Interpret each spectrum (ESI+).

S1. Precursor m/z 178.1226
178.1226 (999) = C11H16NO+ (precursor) / 119.0492 (469) = C8H7O+ loss of C3H9N / 91.0543 (176) = C7H7+ loss of C4H9NO / 58.0657 (152) = C3H8N+ loss of C8H8O / 88.0216 (99) / 155.9745 (80) / 172.9531 (66) / 131.9746 (59) / 149.9850 (37) / 146.9615 (32)
Annotation: The ion is C11H16NO+. (p = 1.00). Elutes at 2.4 min.
Ranked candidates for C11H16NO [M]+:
- trimethyl(phenacyl)azanium, C[N+](C)(C)CC(=O)c1ccccc1, p=0.26
- (2-formylphenyl)methyl-trimethylazanium, C[N+](C)(C)Cc1ccccc1C=O, p=0.26
- (3-formylphenyl)methyl-trimethylazanium, C[N+](C)(C)Cc1cccc(C=O)c1, p=0.10
- (4-formylphenyl)methyl-trimethylazanium, C[N+](C)(C)Cc1ccc(C=O)cc1, p=0.06
- not listed, p=0.32

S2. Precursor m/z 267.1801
59.0496 (999) = C3H7O+ / 117.0911 (261) = C6H13O2+ loss of C6H14O4 / 75.0443 (206) = C3H7O2+ loss of C9H20O4 / 57.0340 (190) = C3H5O+ / 133.0860 (119) = C6H13O3+ loss of C6H14O3 / 89.0598 (71) = C4H9O2+ loss of C8H18O4 / 73.0287 (47) = C3H5O2+ loss of C9H22O4 / 132.0662 (46) / 130.0498 (45) / 192.9104 (37)
Annotation: Likely formula C12H26O6 ([M+H]+, ion C12H27O6+). (p = 0.99). Elutes at 2.4 min.
Ranked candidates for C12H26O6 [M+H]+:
- 3-[2-[2-(2-hydroxypropoxy)propoxy]propoxy]propane-1,2-diol, CC(O)COC(C)COC(C)COCC(O)CO, p=0.16
- CC(CO)OCC(C)OCC(C)OCC(O)CO, p=0.12
- OCCCOCCCOCCCOCC(O)CO (in silico), p=0.07
- CC(O)COC(CO)COC(C)COC(C)CO (in silico), p=0.03
- not listed, p=0.62

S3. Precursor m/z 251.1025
146.0601 (999) = C9H8NO+ loss of C3H7NO3 / 174.0551 (654) = C10H8NO2+ loss of C2H7NO2 / 88.0394 (539) = C3H6NO2+ loss of C9H9NO2 / 94.0651 (489) = C6H8N+ loss of C6H7NO4 / 158.0448 (359) = C6H8NO4+ loss of C6H7N / 192.0656 (309) = C10H10NO3+ loss of C2H5NO / 130.0502 (191) = C5H8NO3+ loss of C7H7NO / 70.0290 (159) = C3H4NO+ loss of C9H11NO3 / 120.0441 (120) = C7H6NO+ loss of C5H9NO3 / 60.0448 (111) = C2H6NO+ loss of C10H9NO3
Annotation: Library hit: c1cccc(N)c1C(=O)CC(NC(C)=O)C(=O)O; C12H14N2O4; [M+H]+. Elutes at 2.4 min.

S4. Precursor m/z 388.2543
89.0597 (999) = C4H9O2+ / 133.0859 (686) = C6H13O3+ / 188.1073 (385) = C12H14NO+ / 371.2266 (260) = C16H35O9+ loss of NH3 / 177.1121 (202) = C8H17O4+ / 309.1273 (69) / 67.9291 (27)
Annotation: The ion is C16H38NO9+. (p = 0.99). Elutes at 2.5 min.

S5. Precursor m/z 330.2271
116.1070 (999) = C6H14NO+ / 330.2271 (419) = C17H32NO5+ (precursor) / 123.1169 (238) = C9H15+ / 81.0701 (86) = C6H9+ / 76.0759 (73) = C3H10NO+ / 84.0809 (57) = C5H10N+ / 115.0391 (54) = C5H7O3+ / 117.1100 (44) / 142.1222 (39) / 133.0495 (23)
Annotation: Likely formula C17H31NO5 ([M+H]+, ion C17H32NO5+). (p = 0.97). Elutes at 2.6 min.
Ranked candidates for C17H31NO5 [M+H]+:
- COCCN1C(C)(C)CC(OC(=O)CCCC(=O)O)CC1(C)C (in silico), p=0.09
- COCCN1C(C)(C)CC(OC(=O)CCC(=O)OC)CC1(C)C (in silico), p=0.06
- not listed, p=0.85

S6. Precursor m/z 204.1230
86.0965 (999) = C5H12N+ loss of C4H6O4 / 158.1178 (684) = C8H16NO2+ loss of CH2O2 / 60.0448 (549) = C2H6NO+ loss of C7H12O3 / 139.9823 (167) / 85.0285 (86) = C4H5O2+ loss of C5H13NO2 / 132.1022 (75) = C6H14NO2+ loss of C3H4O2 / 163.0018 (63) / 84.9597 (56) / 188.0708 (54) / 163.9407 (51)
Annotation: The ion is C9H18NO4+. Class: Carboxylic acids and derivatives. (p = 1.00). Elutes at 2.6 min.

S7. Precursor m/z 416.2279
216.1231 (999) = C10H18NO4+ / 202.1075 (861) = C9H16NO4+ / 416.2276 (592) = C20H34NO8+ (precursor) / 123.1171 (473) = C9H15+ / 159.0650 (273) = C7H11O4+ / 145.0497 (198) = C6H9O4+ / 81.0700 (154) = C6H9+ / 84.0808 (129) = C5H10N+ / 102.0913 (111) = C5H12NO+ / 99.0441 (55) = C5H7O2+
Annotation: Likely formula C20H33NO8 ([M+H]+, ion C20H34NO8+). (p = 0.96). Elutes at 2.6 min.

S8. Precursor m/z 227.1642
109.1013 (999) = C8H13+ loss of C5H10O3 / 163.9399 (364) / 76.0395 (356) / 210.0917 (345) / 123.1168 (322) = C9H15+ loss of C4H8O3 / 181.9503 (276) / 121.1012 (272) = C9H13+ loss of C4H10O3 / 200.1066 (218) / 81.0700 (164) = C6H9+ loss of C7H14O3 / 123.0804 (151) = C8H11O+ loss of C5H12O2
Annotation: The ion is C13H23O3+. (p = 0.99). Elutes at 2.7 min.

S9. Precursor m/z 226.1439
109.1012 (999) = C8H13+ loss of C4H7NO3 / 76.0395 (365) = C2H6NO2+ loss of C10H14O / 123.1168 (364) = C9H15+ loss of C3H5NO3 / 162.0075 (217) / 180.1382 (179) = C11H18NO+ loss of CH2O2 / 226.1438 (166) = C12H20NO3+ (precursor) / 151.1122 (155) = C10H15O+ loss of C2H5NO2 / 84.9598 (145) / 81.0699 (134) = C6H9+ loss of C6H11NO3 / 121.1011 (94) = C9H13+ loss of C3H7NO3
Annotation: The ion is C12H20NO3+. Class: Carboxylic acids and derivatives. (p = 0.97). Elutes at 2.7 min.

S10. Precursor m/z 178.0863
132.0808 (999) = C9H10N+ loss of CH2O2 / 178.0864 (140) = C10H12NO2+ (precursor) / 119.0493 (60) = C8H7O+ loss of C2H5NO / 133.0843 (48) / 91.0544 (22) / 58.0657 (22)
Annotation: Likely formula C10H11NO2 ([M+H]+, ion C10H12NO2+). (p = 0.95). Elutes at 2.7 min.
Ranked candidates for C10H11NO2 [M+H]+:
- 1,2,3,4-Tetrahydroisoquinoline-3-carboxylic acid, O=C(O)C1Cc2ccccc2CN1, p=0.12
- O=C(O)C1NCCc2ccccc21, p=0.03
- not listed, p=0.85

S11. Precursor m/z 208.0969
120.0808 (999) = C8H10N+ phenylalanine immonium / 166.0863 (251) = C9H12NO2+ loss of C2H2O / 84.9598 (140) / 162.0914 (112) = C10H12NO+ loss of CH2O2 / 143.9968 (55) / 121.0842 (35) / 102.9702 (34) / 149.0597 (28) = C9H9O2+ loss of C2H5NO
Annotation: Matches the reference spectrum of N-acetylphenylalanine. Formula C11H13NO3, ion [M+H]+, structure CC(=O)NC(Cc1ccccc1)C(=O)O. (Organic acids and derivatives / Carboxylic acids and derivatives). Elutes at 2.7 min.

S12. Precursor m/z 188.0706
188.0705 (999) = C11H10NO2+ (precursor) / 160.0758 (978) = C10H10NO+ loss of CO / 174.0549 (151) = C10H8NO2+ loss of CH2 / 88.0215 (100) / 170.1175 (93) / 130.0651 (92) = C9H8N+ loss of C2H2O2 / 84.9596 (81) / 145.0519 (74) / 123.0802 (46) / 146.0598 (43) = C9H8NO+ loss of C2H2O
Annotation: The ion is C11H10NO2+. (p = 0.99). Elutes at 2.7 min.

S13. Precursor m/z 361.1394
273.1233 (999) = C15H17N2O3+ loss of C3H4O3 / 301.1182 (539) = C16H17N2O4+ loss of C2H4O2 / 283.1073 (464) = C16H15N2O3+ loss of C2H6O3 / 361.1395 (436) = C18H21N2O6+ (precursor) / 255.1129 (316) = C15H15N2O2+ loss of C3H6O4 / 333.1435 (222) = C17H21N2O5+ loss of CO / 201.1227 (148) / 315.1333 (137) = C17H19N2O4+ loss of CH2O2 / 343.1268 (136) / 227.1181 (135) = C14H15N2O+ loss of C4H6O5
Annotation: Likely formula C18H20N2O6 ([M+H]+, ion C18H21N2O6+). (p = 0.92). Elutes at 2.9 min.
Ranked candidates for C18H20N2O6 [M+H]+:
- CC1=C(CCC(=O)O)C(=Cc2[nH]c(C=O)c(C)c2CCC(=O)O)NC1=O (in silico), p=0.09
- Cc1c(-c2[nH]c(C=O)c(CCC(=O)O)c2C)[nH]c(C=O)c1CCC(=O)O (in silico), p=0.03
- Cc1c(C=O)[nH]c(-c2[nH]c(C=O)c(C)c2CCC(=O)O)c1CCC(=O)O (in silico), p=0.03
- not listed, p=0.85

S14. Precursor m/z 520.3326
89.0597 (999) = C4H9O2+ / 133.0858 (675) = C6H13O3+ / 177.1114 (113) = C8H17O4+ / 175.1180 (74) / 308.0027 (59) / 323.2886 (58) / 137.1232 (50) / 103.0553 (48)
Annotation: undecaethylene glycol, OCCOCCOCCOCCOCCOCCOCCOCCOCCOCCOCCO; C22H46O12, [M+NH4]+. No standard was run. Class: Organooxygen compounds. (p = 0.94). Elutes at 2.9 min.
Ranked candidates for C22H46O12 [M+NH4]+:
- undecaethylene glycol, OCCOCCOCCOCCOCCOCCOCCOCCOCCOCCOCCO, p=0.94
- not listed, p=0.06

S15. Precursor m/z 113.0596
113.0597 (999) = C6H9O2+ (precursor) / 69.0338 (723) = C4H5O+ loss of C2H4O / 72.9374 (335) / 90.9477 (178) / 96.0808 (123) / 108.9582 (50) / 89.0020 (47) / 70.0653 (36) / 98.0071 (31) / 90.0197 (28)
Annotation: The ion is C6H9O2+. (p = 0.98). Elutes at 2.9 min.
Ranked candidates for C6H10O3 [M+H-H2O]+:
- (Hydroxyethyl)methacrylate, C=C(C)C(=O)OCCO, p=0.46
- not listed, p=0.54

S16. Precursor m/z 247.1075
188.0707 (999) = C11H10NO2+ loss of C2H5NO / 159.0918 (928) = C10H11N2+ tryptophan immonium / 201.1022 (677) = C12H13N2O+ loss of CH2O2 / 130.0651 (314) = C9H8N+ indolylmethyl (quinolinium) / 146.0601 (225) = C9H8NO+ loss of C4H7NO2 / 205.0972 (166) = C11H13N2O2+ loss of C2H2O / 187.0866 (145) = C11H11N2O+ loss of C2H4O2 / 170.0600 (112) = C11H8NO+ loss of C2H7NO2 / 132.0807 (94) = C9H10N+ loss of C4H5NO3 / 189.0740 (72)
Annotation: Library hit: N-Acetyltryptophan; C13H14N2O3; [M+H]+; CC(=O)NC(Cc1c[nH]c2ccccc12)C(=O)O. Elutes at 2.9 min.

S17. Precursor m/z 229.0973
159.0919 (999) = C10H11N2+ tryptophan immonium / 201.1024 (809) = C12H13N2O+ loss of CO / 187.0867 (779) = C11H11N2O+ loss of C2H2O / 170.0602 (417) = C11H8NO+ loss of C2H5NO / 169.0759 (244) = C11H9N2+ loss of C2H4O2 / 211.0874 (87) = C13H11N2O+ loss of H2O / 229.0972 (85) = C13H13N2O2+ (precursor) / 109.0646 (82) / 130.0651 (75) = C9H8N+ indolylmethyl (quinolinium) / 132.0803 (68) = C9H10N+ loss of C4H3NO2
Annotation: Level 2: N-Acetyltryptophan | C13H14N2O3 | [M+H-H2O]+ | CC(=O)NC(Cc1c[nH]c2ccccc12)C(=O)O. Belongs to Carboxylic acids and derivatives. Elutes at 3.0 min.

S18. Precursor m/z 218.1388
76.0395 (999) = C2H6NO2+ loss of C8H14O2 / 190.9522 (676) / 172.9408 (439) / 97.1012 (342) = C7H13+ loss of C3H7NO4 / 125.0959 (256) = C8H13O+ loss of C2H7NO3 / 194.9430 (231) / 200.1279 (196) = C10H18NO3+ loss of H2O / 55.0547 (185) = C4H7+ loss of C6H13NO4 / 176.9715 (144) / 113.0599 (141) = C6H9O2+ loss of C4H11NO2
Annotation: The ion is C10H20NO4+. Class: Carboxylic acids and derivatives. (p = 0.99). Elutes at 3.0 min.

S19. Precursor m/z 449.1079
273.0755 (999) = C15H13O5+ loss of C6H8O6 / 123.0440 (242) = C7H7O2+ / 179.0339 (151) = C9H7O4+ / 107.0491 (122) = C7H7O+ / 255.0651 (102) = C15H11O4+ loss of C6H10O7 / 151.0390 (85) = C8H7O3+ / 274.0788 (82) / 227.0705 (37) / 153.0183 (32) / 95.0491 (23)
Annotation: The ion is C21H21O11+. (p = 0.99). Elutes at 3.1 min.

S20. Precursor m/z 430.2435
216.1232 (999) = C10H18NO4+ / 430.2436 (270) = C21H36NO8+ (precursor) / 123.1168 (262) = C9H15+ / 159.0652 (248) = C7H11O4+ / 115.0389 (115) = C5H7O3+ / 102.0913 (79) = C5H12NO+ / 81.0700 (78) = C6H9+ / 84.0809 (64) = C5H10N+ / 217.1265 (59) / 176.0918 (48) = C7H14NO4+
Annotation: The ion is C21H36NO8+. Class: Carboxylic acids and derivatives. (p = 0.99). Elutes at 3.1 min.
